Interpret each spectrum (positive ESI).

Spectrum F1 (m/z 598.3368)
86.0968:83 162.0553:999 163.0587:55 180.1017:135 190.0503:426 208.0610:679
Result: Unknown. Elutes at 307 s.

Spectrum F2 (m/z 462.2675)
95.0856:107[C7H11+] 126.0221:999[C2H8NO3S+] 157.1019:93[C12H13+] 159.1168:101[C12H15+] 185.1322:130[C14H17+] 199.1498:95 208.0641:128[C7H14NO4S+] 209.1327:277[C16H17+] 213.1642:86[C16H21+] 227.1441:124[C16H19O+] 227.1800:86[C17H23+] 319.2425:386[C24H31+] 337.2543:653[C24H33O+] 462.2648:585[C26H40NO4S+ (precursor)]
Result: Level 3: related to the [M+H-2H2O]+ ion of taurohyocholic acid, CC(CCC(=O)NCCS(=O)(=O)O)C1CCC2C3C(O)C(O)C4CC(O)CCC4(C)C3CCC12C, with -H2O (-18.0106 Da). That gives C26H40NO4S+. Treat the relationship as a lead only. Elutes at 315 s.

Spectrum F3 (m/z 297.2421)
67.0547:533[C5H7+] 69.0704:264[C5H9+] 81.0702:913[C6H9+] 93.0702:190[C7H9+] 95.0857:999[C7H11+] 97.1013:222[C7H13+] 107.0855:224[C8H11+] 109.1014:594[C8H13+] 121.1014:342[C9H13+] 123.1170:288[C9H15+] 135.1169:270[C10H15+] 261.2218:320[C18H29O+ (2 H2O lost)] 279.2323:755[C18H31O2+ (H2O lost)] 297.2430:403[C18H33O3+ (precursor)]
Result: Composition C18H33O3+; not identified further. Elutes at 314 s.

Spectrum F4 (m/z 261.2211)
67.0547:158[C5H7+] 79.0545:133[C6H7+] 81.0702:226[C6H9+] 93.0699:177[C7H9+] 95.0857:236[C7H11+] 107.0858:163[C8H11+] 121.1013:419[C9H13+] 133.1016:196[C10H13+] 135.1171:282[C10H15+] 145.1017:144[C11H13+] 147.1169:196[C11H15+] 161.1327:164[C12H17+] 243.2110:273[C18H27+ (H2O lost)] 261.2216:999[C18H29O+ (precursor)]
Result: Composition C18H29O+; not identified further. Elutes at 315 s.

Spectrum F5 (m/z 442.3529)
60.0813:147[C3H10N+] 69.0703:71[C5H9+] 81.0704:37 83.0857:46[C6H11+] 85.0287:999[C4H5O2+] 95.0855:41[C7H11+] 97.1016:51[C7H13+] 144.1026:47[C7H14NO2+] 442.3538:586[C25H48NO5+ (precursor)]
Result: Level 3: CAR 18:1;O | C25H47NO5 | [M+H]+. Elutes at 310 s.

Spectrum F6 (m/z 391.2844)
81.0702:93[C6H9+] 105.0704:136[C8H9+] 109.1017:90[C8H13+] 133.1012:95[C10H13+] 135.1169:145[C10H15+] 145.1018:372[C11H13+] 149.1323:104[C11H17+] 159.1176:261[C12H15+] 209.1353:88 309.2572:451[C23H33+ (CH6O4 lost)] 319.2429:105[C24H31+ (H8O4 lost)] 337.2527:341[C24H33O+ (3 H2O lost)] 355.2633:999[C24H35O2+ (2 H2O lost)] 373.2757:313[C24H37O3+ (H2O lost)]
Result: Composition C24H39O4+; not identified further. Likely class: Steroids and steroid derivatives. Elutes at 317 s.

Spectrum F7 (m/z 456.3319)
60.0813:236[C3H10N+] 67.0546:63[C5H7+] 81.0702:94[C6H9+] 83.0857:56[C6H11+] 85.0286:956[C4H5O2+] 93.0700:67[C7H9+] 95.0857:97[C7H11+] 107.0857:55[C8H11+] 121.1014:213[C9H13+] 135.1171:154[C10H15+] 144.1021:72[C7H14NO2+] 277.2164:178[C18H29O2+] 379.2486:85[C22H35O5+ (C3H11NO lost)] 456.3325:999[C25H46NO6+ (precursor)]
Result: Fragments are those of a acylcarnitine. Mass fits CAR 18:2;O2, C25H45NO6, as [M+H]+. The places of the oxygens and of any double bond are not determined. Elutes at 305 s.

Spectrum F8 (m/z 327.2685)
81.0702:99[C6H9+] 93.0700:94[C7H9+] 105.0702:103[C8H9+] 107.0856:132[C8H11+] 145.1012:95[C11H13+] 147.1173:297[C11H15+] 149.1324:175[C11H17+] 161.1329:577[C12H17+] 163.1487:113[C12H19+] 199.1490:87[C15H19+] 201.1640:232[C15H21+] 215.1801:256[C16H23+] 309.2579:452[C23H33+ (H2O lost)] 327.2688:999[C23H35O+ (precursor)]
Result: Composition C23H35O+; not identified further. Elutes at 307 s.
Structure candidates for C23H34O [M+H]+, most likely first: C=C1C=CCC23CCC4C(CCC5CC(O)CCC54C)C2CCC13 (7%) | C#CC(C)C1CCC2C3CC=C4CC(O)CCC4(C)C3CCC12C (6%) | CC1CC(O)CC2CCC3=C4CCC5CCCCC5C4=CCC3C12 (3%) | none of these (84%)

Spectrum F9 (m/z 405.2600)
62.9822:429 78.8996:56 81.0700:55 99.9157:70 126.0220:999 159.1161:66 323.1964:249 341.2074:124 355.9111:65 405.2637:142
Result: No confident match or formula. Elutes at 311 s.

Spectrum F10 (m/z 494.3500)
60.0814:196[C3H10N+] 85.0286:999[C4H5O2+] 86.0968:34 123.0443:625[C7H7O2+] 333.2427:322[C21H33O3+] 435.2722:49 494.3491:764[C28H48NO6+ (precursor)]
Result: Level 3: CAR 21:4;O2 | C28H47NO6 | [M+H]+. Elutes at 306 s.

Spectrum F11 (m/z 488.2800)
70.0654:87[C4H8N+] 72.0809:82[C4H10N+] 86.0965:725[C5H12N+] 104.1070:999[C5H14NO+] 110.0718:66 116.0709:314[C5H10NO2+] 146.9818:289 186.0809:76 215.1677:73 367.6891:88 429.2029:679 466.4499:85
Result: Composition C26H43NNaO4S+; not identified further. This ion alone may not settle the call. Elutes at 311 s.

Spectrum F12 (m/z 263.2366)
57.0704:156[C4H9+] 67.0546:318[C5H7+] 81.0701:531[C6H9+] 83.0860:149[C6H11+] 95.0856:604[C7H11+] 107.0857:179[C8H11+] 109.1015:470[C8H13+] 121.1013:297[C9H13+] 123.1170:194[C9H15+] 133.1014:187[C10H13+] 135.1170:195[C10H15+] 149.1329:210[C11H17+] 245.2270:452[C18H29+ (H2O lost)] 263.2369:999[C18H31O+ (precursor)]
Result: Composition C18H31O+; not identified further. Likely class: Fatty Acyls. Elutes at 305 s.

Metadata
Organism: Mus musculus
MS platform: Q Exactive
Preparation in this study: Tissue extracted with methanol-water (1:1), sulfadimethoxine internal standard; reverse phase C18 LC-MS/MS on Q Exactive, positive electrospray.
Extract: methanol-water (1:1)
Material: colon
Method: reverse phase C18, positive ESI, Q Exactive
Title: ABX 3D Mouse Plates 1-16
Keywords: 3DMouse
Repository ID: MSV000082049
